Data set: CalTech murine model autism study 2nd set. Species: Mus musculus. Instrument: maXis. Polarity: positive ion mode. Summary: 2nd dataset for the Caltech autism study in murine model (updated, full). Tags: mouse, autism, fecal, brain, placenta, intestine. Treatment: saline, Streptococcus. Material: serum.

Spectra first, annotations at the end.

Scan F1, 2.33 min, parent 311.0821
strong (>30%): 311.0818 [C12H15N4O4S+ (precursor)]
medium (5-30%): 156.0122 [C6H6NO2S+] 156.0778 [C6H10N3O2+]
weak (<5%): 92.0505 [C6H6N+] 108.0452 [C6H6NO+] 154.0632 155.0688 157.0148 157.0808 173.0598 218.0230 [C6H8N3O4S+ (loss of C6H7N)] 230.0795 236.0363 245.1044 [C12H13N4O2+ (loss of H2O2S)]
Scan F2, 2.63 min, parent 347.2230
strong (>30%): 347.2238 [C21H31O4+ (precursor)]
medium (5-30%): 121.0661 [C8H9O+] 271.2067 [C19H27O+ (loss of C2H4O3)] 329.2107 [C21H29O3+ (loss of H2O)]
weak (<5%): 143.0870 [C11H11+] 159.1202 169.1030 171.1196 189.1273 [C13H17O+] 229.1608 [C16H21O+] 269.1897 [C19H25O+ (loss of C2H6O3)] 281.1870 293.1926 [C21H25O+ (loss of 3 H2O)] 311.2019 [C21H27O2+ (loss of 2 H2O)]
Scan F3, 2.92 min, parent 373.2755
strong (>30%): 355.2627 [C24H35O2+ (loss of H2O)] 373.2736 [C24H37O3+ (precursor)]
medium (5-30%): 131.0876 147.1180 [C11H15+] 159.1170 [C12H15+] 173.1384 213.1682 217.0330 227.1441 [C16H19O+] 245.1586 254.2025 [C19H26+•] 337.2565 355.2250 356.2664
Scan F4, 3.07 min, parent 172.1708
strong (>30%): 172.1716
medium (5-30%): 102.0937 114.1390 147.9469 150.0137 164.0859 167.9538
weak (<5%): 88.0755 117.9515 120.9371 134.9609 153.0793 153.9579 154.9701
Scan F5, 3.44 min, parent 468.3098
strong (>30%): 184.0747 468.3091 [C22H47NO7P+ (precursor)]
medium (5-30%): 86.0971 [C5H12N+] 104.1052 264.9113 401.3897 442.8361
weak (<5%): 82.0729 201.9527 211.2075 [C14H27O+] 291.0404 319.8848 407.3750 450.3006 [C22H45NO6P+ (loss of H2O)]
Scan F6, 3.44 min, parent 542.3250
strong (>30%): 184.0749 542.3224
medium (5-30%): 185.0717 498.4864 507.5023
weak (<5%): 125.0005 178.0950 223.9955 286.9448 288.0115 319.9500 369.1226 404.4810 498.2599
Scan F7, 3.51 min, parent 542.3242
strong (>30%): 184.0737 [C5H15NO4P+] 542.3251 [C28H49NO7P+ (precursor)]
medium (5-30%): 104.1079 [C5H14NO+] 498.4944 524.3208 540.3040
weak (<5%): 86.0967 [C5H12N+] 105.1095 125.0024 163.0129 185.0778 482.2309 507.4939 525.3038
Scan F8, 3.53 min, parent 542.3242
strong (>30%): 184.0739 [C5H15NO4P+] 542.3253 [C28H49NO7P+ (precursor)]
medium (5-30%): 104.1076 [C5H14NO+]
weak (<5%): 86.0974 125.0013 [C2H6O4P+] 166.0632 185.0746 483.9022 498.4855 507.5092 509.9908 519.0089 524.3120 540.3110
Scan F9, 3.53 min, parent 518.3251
strong (>30%): 184.0731 [C5H15NO4P+] 518.3245 [C26H49NO7P+ (precursor)]
medium (5-30%): 104.1083 [C5H14NO+] 125.0017 185.0784
weak (<5%): 86.1017 258.1053 365.9766 420.4446 442.0935 476.1728 498.5150 500.3070 507.5101
Scan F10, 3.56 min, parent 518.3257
strong (>30%): 184.0739 [C5H15NO4P+] 518.3246 [C26H49NO7P+ (precursor)]
medium (5-30%): 104.1074 [C5H14NO+]
weak (<5%): 86.0983 105.1105 125.0007 [C2H6O4P+] 185.0773 258.1072 335.2628 456.2812 481.9241 497.2268 500.3141 [C26H47NO6P+ (loss of H2O)] 501.3297
Scan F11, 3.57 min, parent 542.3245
strong (>30%): 104.1072 [C5H14NO+] 184.0744 [C5H15NO4P+] 481.2362 542.3231 [C28H49NO7P+ (precursor)]
medium (5-30%): 104.0875 340.8004 359.2451 417.2815 443.0322 498.5020 507.4954 508.0114 510.0124 540.3138
Scan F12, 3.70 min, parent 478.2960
strong (>30%): 337.2768 [C21H37O3+]
medium (5-30%): 140.0703 [C7H10NO2+] 177.1660 198.9803 [C7H4O5P+] 223.9237 269.1390 310.9772 313.2028 338.1322 338.2766 366.9532 373.8864 383.4060 475.3936
Scan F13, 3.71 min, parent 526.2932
strong (>30%): 385.2742 [C25H37O3+] 526.2921
medium (5-30%): 385.2029 386.2832 [C21H41NO3P+]
weak (<5%): 95.0873 104.1083 109.0997 131.0864 147.1106 158.8905 186.0846 201.1691 387.2696 523.3478
Scan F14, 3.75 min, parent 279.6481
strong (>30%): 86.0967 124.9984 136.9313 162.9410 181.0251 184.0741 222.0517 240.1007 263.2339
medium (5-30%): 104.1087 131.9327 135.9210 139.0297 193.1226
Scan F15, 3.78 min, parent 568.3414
strong (>30%): 184.0741 [C5H15NO4P+] 568.3401 [C30H51NO7P+ (precursor)]
medium (5-30%): 125.0014
weak (<5%): 86.0970 146.9818 185.0779 186.0780 566.3233
Scan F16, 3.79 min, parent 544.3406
strong (>30%): 184.0743 [C5H15NO4P+] 544.3387 [C28H51NO7P+ (precursor)]
medium (5-30%): 124.9994 [C2H6O4P+]
weak (<5%): 86.0977 104.1070 185.0766 479.7131 498.4801 505.2358 507.5070 542.3224
Scan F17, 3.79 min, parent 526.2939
strong (>30%): 385.2767 [C25H37O3+] 526.2935 [C27H45NO7P+ (precursor)]
medium (5-30%): 95.0846 [C7H11+] 386.2743 508.2828 [C27H43NO6P+ (loss of H2O)] 524.2732
weak (<5%): 105.0722 119.0870 [C9H11+] 131.0880 159.1178 [C12H15+] 173.0229 216.0612 311.2379 [C22H31O+] 354.2911
Scan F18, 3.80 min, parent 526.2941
strong (>30%): 526.2934 [C27H45NO7P+ (precursor)]
medium (5-30%): 385.2754 [C25H37O3+] 386.2775 508.2833 [C27H43NO6P+ (loss of H2O)]
weak (<5%): 119.0857 [C9H11+] 129.0696 [C10H9+] 131.0855 [C10H11+] 173.0186 216.0651 311.2361 354.2796 481.2319 509.2854 524.2755
Scan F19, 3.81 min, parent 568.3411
strong (>30%): 184.0743 [C5H15NO4P+] 568.3423 [C30H51NO7P+ (precursor)]
medium (5-30%): 86.0970 [C5H12N+] 125.0009 [C2H6O4P+] 185.0763
weak (<5%): 104.1066 117.0705 258.1077 281.1178 507.2560 550.3521 551.3351 566.3228 566.7954
Scan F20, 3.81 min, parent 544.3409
strong (>30%): 184.0750 544.3398 [C28H51NO7P+ (precursor)]
medium (5-30%): 104.1078 [C5H14NO+] 124.9989 [C2H6O4P+] 185.0781 483.2510 505.2296 507.5195 542.3294
weak (<5%): 258.1073 471.1783 498.4772 511.7759 542.7913

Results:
F1 (311.0821): C12H14N4O4S, seen as [M+H]+. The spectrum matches Sulfadimethoxine, COc1cc(NS(=O)(=O)c2ccc(N)cc2)nc(OC)n1 (MSI level 2). Could also be Sulfadoxine (COc1ncnc(NS(=O)(=O)c2ccc(N)cc2)c1OC).
F2 (347.2230): C21H31O4+; most likely C21H30O4 as [M+H]+. No structure assigned. Class: Steroids and steroid derivatives.
Ranked candidates for C21H30O4 [M+H]+: CC12CCC(=O)CC1=CCC1C2C(O)CC2(C)C(C(=O)CO)CCC12 0.30; CC12CCC(=O)C=C1CCC1(C)C3CCC(C(=O)CO)C3CC(O)C21 0.09; CC1CCC(O)(C(=O)CO)CCC=C2C1CCC1=CC(=O)CCC12C 0.07; 6beta-hydroxy-11-deoxycorticosterone, CC12CCC(=O)C=C1C(O)CC1C2CCC2(C)C(C(=O)CO)CCC12 0.06; none of these 0.48
F3 (373.2755): Composition C24H37O3+; not identified further.
F4 (172.1708): No annotation.
F5 (468.3098): Composition C22H47NO7P+; not identified further. Class: Glycerophospholipids.
F6 (542.3250): Level 3: LPC 20:5 | C28H48NO7P | [M+H]+.
F7 (542.3242): LPC 20:5, C28H48NO7P, [M+H]+; lysophosphatidylcholine by its class-specific fragments.
F8 (542.3242): Fragments are those of a lysophosphatidylcholine. Mass fits LPC 20:5, C28H48NO7P, as [M+H]+.
F9 (518.3251): Level 3: LPC 18:3 | C26H48NO7P | [M+H]+.
F10 (518.3257): lysophosphatidylcholine; LPC 18:3; C26H48NO7P; [M+H]+.
F11 (542.3245): Lipid: LPC 20:5 (C28H48NO7P, [M+H]+).
F12 (478.2960): [M+H]+ of LPE 18:2, C23H44NO7P (rule-based lipid annotation). Double-bond position and branching are not determined.
F13 (526.2932): [M+H]+ of LPE 22:6, C27H44NO7P (rule-based lipid annotation).
F14 (279.6481): Unassigned.
F15 (568.3414): Composition C30H51NO7P+; not identified further.
F16 (544.3406): LPC 20:4, C28H50NO7P, [M+H]+; lysophosphatidylcholine by its class-specific fragments.
F17 (526.2939): [M+H]+ of LPE 22:6, C27H44NO7P (rule-based lipid annotation). The chain is known only by its carbons and double bonds.
F18 (526.2941): Fragments are those of a lysophosphatidylethanolamine. Mass fits LPE 22:6, C27H44NO7P, as [M+H]+.
F19 (568.3411): lysophosphatidylcholine; LPC 22:6; C30H50NO7P; [M+H]+.
F20 (544.3409): Level 3: LPC 20:4 | C28H50NO7P | [M+H]+.
